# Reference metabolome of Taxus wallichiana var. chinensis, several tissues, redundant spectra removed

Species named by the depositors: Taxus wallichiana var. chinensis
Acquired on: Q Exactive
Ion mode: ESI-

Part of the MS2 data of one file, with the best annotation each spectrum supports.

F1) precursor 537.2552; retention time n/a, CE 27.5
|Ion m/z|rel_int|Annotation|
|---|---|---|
|59.0139|100|C2H3O2-|
|71.0138|35|C3H3O2-|
|73.0294|26|C3H5O2-|
|75.8779|2||
|84.9866|2||
|85.0295|15|C4H5O2-|
|87.0087|11|C3H3O3-|
|89.0246|26|C3H5O3-|
|101.0246|43|C4H5O3-|
|103.0403|12|C4H7O3-|
|113.0242|23|C5H5O3-|
|115.0399|5|C5H7O3-|
|119.0351|4|C4H7O4-|
|131.0346|5|C5H7O4-|
|135.0453|3||
|136.0532|4||
|143.0351|15|C6H7O4-|
|148.9705|2||
|161.0457|9|C6H9O5-|
|163.0613|29|C6H11O5-|
|195.0661|22|C10H11O4-|
|205.0719|10|C8H13O6-|
|207.0114|2||
|265.0938|8|C10H17O8-|
|315.1959|3||
|331.1825|3||
|340.4213|2||
|375.1360|3||
|477.2383|71||
Assignment: The ion is C24H41O13-. (p = 1.00)

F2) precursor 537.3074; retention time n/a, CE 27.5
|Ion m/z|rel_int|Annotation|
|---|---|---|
|54.9962|5||
|59.0139|6|C2H3O2-|
|93.9131|6||
|97.0659|11|C6H9O-|
|172.8364|6||
|173.1186|13|C9H17O3-|
|245.1543|11|C16H21O2-|
|334.3571|7||
|419.2775|7||
|473.2907|13|C28H41O6- (CH2O2 + H2O lost)|
|491.3021|100|C28H43O7- (CH2O2 lost)|
|537.3087|35|C29H45O9- precursor|
Assignment: The ion is C29H45O9-. (p = 0.95)

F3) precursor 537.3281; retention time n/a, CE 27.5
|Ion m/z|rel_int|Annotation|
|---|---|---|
|59.0139|16|C2H3O2-|
|71.0139|8|C3H3O2-|
|73.0294|1|C3H5O2-|
|83.0137|1||
|85.0295|3|C4H5O2-|
|87.0085|1||
|89.0244|7|C3H5O3-|
|92.8649|1||
|95.0138|1||
|101.0244|7|C4H5O3-|
|113.0244|4|C5H5O3-|
|208.9907|1||
|318.6924|1||
|329.2341|1|C18H33O5-|
|357.2646|12|C20H37O5-|
|367.4209|1||
|373.2611|1||
|375.2755|27|C20H39O6-|
|519.3187|3|C26H47O10- (H2O lost)|
|537.3284|100|C26H49O11- precursor|
Assignment: Likely formula C26H50O11 ([M-H]-, ion C26H49O11-). (p = 0.99)

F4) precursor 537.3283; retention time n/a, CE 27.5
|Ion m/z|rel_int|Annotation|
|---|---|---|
|59.0139|55|C2H3O2-|
|71.0138|8|C3H3O2-|
|73.0296|4|C3H5O2-|
|83.0137|1||
|85.0295|4|C4H5O2-|
|89.0243|7|C3H5O3-|
|101.0244|10|C4H5O3-|
|113.0247|3|C5H5O3-|
|119.0348|1||
|123.0455|1||
|313.1448|1||
|329.2336|1||
|331.1559|6||
|357.2657|6|C20H37O5-|
|375.1422|5||
|375.2339|1||
|375.2752|27|C20H39O6-|
|477.2417|1||
|519.3173|2||
|537.3292|100|C26H49O11- precursor|
Assignment: Likely formula C26H50O11 ([M-H]-, ion C26H49O11-). (p = 0.96)

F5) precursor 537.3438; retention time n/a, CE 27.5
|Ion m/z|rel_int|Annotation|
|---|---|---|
|59.0139|100|C2H3O2-|
|85.0296|3||
|157.1232|3||
|477.2502|5||
|477.3216|14|C28H45O6- (C2H4O2 lost)|
|537.3426|18|C30H49O8- precursor|
Assignment: Formula only (level 4): ion C30H49O8-; adduct uncertain.

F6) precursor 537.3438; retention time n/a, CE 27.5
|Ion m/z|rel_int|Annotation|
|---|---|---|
|59.0138|100|C2H3O2-|
|123.0461|7|C7H7O2-|
|491.3390|10|C29H47O6- (CH2O2 lost)|
|537.3462|89|C30H49O8- precursor|
Assignment: The ion is C30H49O8-. (p = 1.00)

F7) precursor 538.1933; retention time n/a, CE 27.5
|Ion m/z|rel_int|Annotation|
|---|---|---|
|72.9930|22|C2HO3-|
|134.0612|4|C8H8NO-|
|162.0559|28|C9H8NO2-|
|190.0511|10|C10H8NO3-|
|208.0616|100|C10H10NO4-|
Assignment: Ion formula probably C25H32NO12-. (p = 0.77)

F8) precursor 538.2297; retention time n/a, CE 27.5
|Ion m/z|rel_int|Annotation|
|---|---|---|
|59.0139|3||
|61.9884|100||
|313.1812|20|C20H25O3-|
|475.2336|14||
Assignment: The ion is C26H36NO11-. (p = 0.93)

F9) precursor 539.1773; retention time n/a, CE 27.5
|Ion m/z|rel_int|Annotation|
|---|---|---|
|59.0138|23|C2H3O2-|
|71.0137|5|C3H3O2-|
|73.0295|2||
|85.0296|4|C4H5O2-|
|87.0089|5|C3H3O3-|
|89.0245|2||
|101.0245|2||
|121.0294|15|C7H5O2-|
|123.0447|2||
|145.0290|2||
|149.0242|9|C8H5O3-|
|150.0322|42|C8H6O3-•|
|153.0195|2||
|153.0553|9|C8H9O3-|
|162.0319|6||
|164.0477|15|C9H8O3-•|
|165.0556|100|C9H9O3-|
|177.0561|2||
|180.0429|5||
|195.0665|32|C10H11O4-|
|299.1655|2||
|317.1771|6||
|431.1352|35|C22H23O9-|
|479.2657|6||
Assignment: The ion is C25H31O13-. (p = 0.99)

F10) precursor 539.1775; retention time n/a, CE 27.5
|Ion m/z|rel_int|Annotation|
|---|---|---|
|59.0139|33|C2H3O2-|
|71.0138|7|C3H3O2-|
|87.0088|2||
|89.0245|4||
|101.0245|8|C4H5O3-|
|113.0245|3||
|121.0295|100|C7H5O2-|
|135.0453|40|C8H7O2-|
|145.0298|15|C9H5O2-|
|146.0373|3||
|147.0453|6|C9H7O2-|
|150.0322|3||
|161.0243|7|C9H5O3-|
|161.0456|3||
|162.0320|26|C9H6O3-•|
|163.0400|8|C9H7O3-|
|165.0557|6|C9H9O3-|
|177.0558|11|C10H9O3-|
|195.0662|2||
|283.0809|2||
|339.1080|8|C16H19O8-|
|461.1476|6||
|479.1564|8|C23H27O11- (C2H4O2 lost)|
|479.2639|8||
Assignment: Formula only (level 4): C25H32O13, [M-H]-.

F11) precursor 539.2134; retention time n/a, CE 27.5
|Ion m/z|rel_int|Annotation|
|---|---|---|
|57.0345|4||
|59.0138|92|C2H3O2-|
|71.0137|13|C3H3O2-|
|73.0295|7|C3H5O2-|
|85.0294|6|C4H5O2-|
|89.0244|11|C3H5O3-|
|101.0244|11|C4H5O3-|
|113.0242|9|C5H5O3-|
|119.0350|4|C4H7O4-|
|121.0659|4||
|123.0451|36|C7H7O2-|
|137.0974|4|C9H13O-|
|153.0557|100|C8H9O3-|
|161.0455|5|C6H9O5-|
|161.0971|4||
|163.0763|15|C10H11O2-|
|479.2585|16||
|539.2130|69|C26H35O12- precursor|
Assignment: The ion is C26H35O12-. (p = 1.00)

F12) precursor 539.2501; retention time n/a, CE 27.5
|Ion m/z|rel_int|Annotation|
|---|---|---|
|59.0139|19|C2H3O2-|
|71.0138|6|C3H3O2-|
|73.0295|2||
|75.0088|8|C2H3O3-|
|89.0243|4|C3H5O3-|
|101.0245|7|C4H5O3-|
|105.0194|17|C3H5O4-|
|113.0247|4||
|115.0766|4||
|137.0249|2||
|317.2117|5|C20H29O3-|
|405.2284|23|C23H33O6-|
|407.2436|2||
|421.2214|2||
|423.2389|10|C23H35O7-|
|433.2232|100|C24H33O7-|
|447.2355|4||
|479.2643|20||
|495.2602|4|C26H39O9- (CO2 lost)|
|539.2551|5|C27H39O11- precursor|
Assignment: The ion is C27H39O11-. (p = 0.93)

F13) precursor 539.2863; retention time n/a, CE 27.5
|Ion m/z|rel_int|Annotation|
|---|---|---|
|59.0139|16|C2H3O2-|
|71.0138|3||
|119.0346|2||
|271.2061|4||
|299.2015|14|C20H27O2-|
|317.2122|100|C20H29O3-|
|359.2234|7|C22H31O4-|
Assignment: The ion is C28H43O10-. (p = 1.00)

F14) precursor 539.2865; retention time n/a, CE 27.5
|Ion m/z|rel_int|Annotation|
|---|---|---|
|59.0139|13|C2H3O2-|
|113.0242|3||
|317.2123|100|C20H29O3-|
|331.2277|3||
|359.2242|3||
|479.2630|3||
Assignment: Likely formula C26H40O8 ([M+CH3COO]-, ion C28H43O10-). (p = 0.90)

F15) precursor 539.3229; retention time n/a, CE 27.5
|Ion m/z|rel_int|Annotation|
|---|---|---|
|59.0138|100|C2H3O2-|
|70.0726|3||
|71.0138|23|C3H3O2-|
|73.0295|4|C3H5O2-|
|85.0293|12|C4H5O2-|
|88.9882|23|C2HO4-|
|89.0246|24|C3H5O3-|
|97.0660|13|C6H9O-|
|101.0244|13|C4H5O3-|
|113.0243|6|C5H5O3-|
|119.0354|4|C4H7O4-|
|121.0297|14|C7H5O2-|
|122.0374|4||
|126.1553|4||
|135.0450|3||
|150.0322|20|C8H6O3-•|
|161.0453|4||
|164.0473|4||
|165.0555|51|C9H9O3-|
|173.1181|15|C9H17O3-|
|195.0667|16|C10H11O4-|
|313.1464|4||
|319.1913|6|C19H27O4-|
|361.1654|19||
|431.1344|13||
|479.2648|27|C26H39O8- (C3H8O lost)|
|493.2079|30||
|493.3172|55|C28H45O7- (CH2O2 lost)|
|539.3184|29|C29H47O9- precursor|
Assignment: The ion is C29H47O9-. Likely class: Steroids and steroid derivatives. (p = 0.93)

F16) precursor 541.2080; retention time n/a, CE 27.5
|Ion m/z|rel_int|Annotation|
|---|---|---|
|121.0295|100|C7H5O2-|
|291.1230|4||
|333.1353|6|C18H21O6-|
Assignment: Likely formula C29H34O10 ([M-H]-, ion C29H33O10-). (p = 0.92).
Possible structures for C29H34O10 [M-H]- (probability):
- 10-Dehydrobaccatin V, CC(=O)OC12COC1CC(O)C1(C)C(=O)C(=O)C3=C(C)C(O)CC(O)(C(OC(=O)c4ccccc4)C21)C3(C)C (0.15)
- 10-deacetyl-13-oxobaccatin III, CC(=O)OC12COC1CC(O)C1(C)C(=O)C(O)C3=C(C)C(=O)CC(O)(C(OC(=O)c4ccccc4)C21)C3(C)C (0.06)
- Wallifoliol, CC(=O)OC12COC1CC(O)C1(C)C2C(OC(=O)c2ccccc2)C23CC(O)C(C)=C2C1(O)C(=O)OC3(C)C (0.04)
- none of these (0.75)

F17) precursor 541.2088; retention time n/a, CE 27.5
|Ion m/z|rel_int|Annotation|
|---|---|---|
|58.8938|3||
|59.0139|34|C2H3O2-|
|71.0137|3||
|89.0245|6|C3H5O3-|
|101.0244|3||
|112.9768|3||
|122.0379|4||
|149.0247|20|C8H5O3-|
|150.0323|76|C8H6O3-•|
|164.0477|6||
|165.0558|100|C9H9O3-|
|180.0433|7||
|195.0661|20|C10H11O4-|
|208.0743|3||
|208.2253|3||
|221.1519|3||
|297.1133|14|C18H17O4-|
|300.1021|26||
|311.0923|5|C18H15O5-|
|312.0999|17|C18H16O5-•|
|315.1241|63|C18H19O5-|
|327.1245|16|C19H19O5-|
|341.1018|4||
|345.1334|6||
|351.0764|3||
|417.1352|5||
|419.1484|3||
|463.1762|42|C27H27O7- (C2H6O3 lost)|
|493.1883|84|C28H29O8- (CH4O2 lost)|
|531.9089|3||
|541.2109|65|C29H33O10- precursor|
Assignment: Likely formula C29H34O10 ([M-H]-, ion C29H33O10-). (p = 0.99).
Possible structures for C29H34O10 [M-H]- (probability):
- COc1cc(C(O)C(CO)Oc2ccc(C3Oc4c(O)cc(CCCO)cc4C3CO)cc2OC)ccc1O (in silico) (0.10)
- none of these (0.90)

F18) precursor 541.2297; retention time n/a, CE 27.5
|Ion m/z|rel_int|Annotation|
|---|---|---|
|59.0139|90|C2H3O2-|
|71.0138|22|C3H3O2-|
|85.0295|3||
|88.9880|3||
|89.0244|26|C3H5O3-|
|95.0137|2||
|101.0246|16|C4H5O3-|
|113.0244|9|C5H5O3-|
|119.0349|8|C4H7O4-|
|137.0973|42|C9H13O-|
|155.1079|39|C9H15O2-|
|161.0455|6|C6H9O5-|
|164.0479|11|C9H8O3-•|
|165.0556|3||
|179.0576|3||
|179.0706|15|C10H11O3-|
|197.0820|2||
|199.0977|12|C10H15O4-|
|223.0975|8|C12H15O4-|
|359.1351|2||
|481.2818|27||
|541.2299|100|C26H37O12- precursor|
Assignment: Likely formula C26H38O12 ([M-H]-, ion C26H37O12-). (p = 0.90)
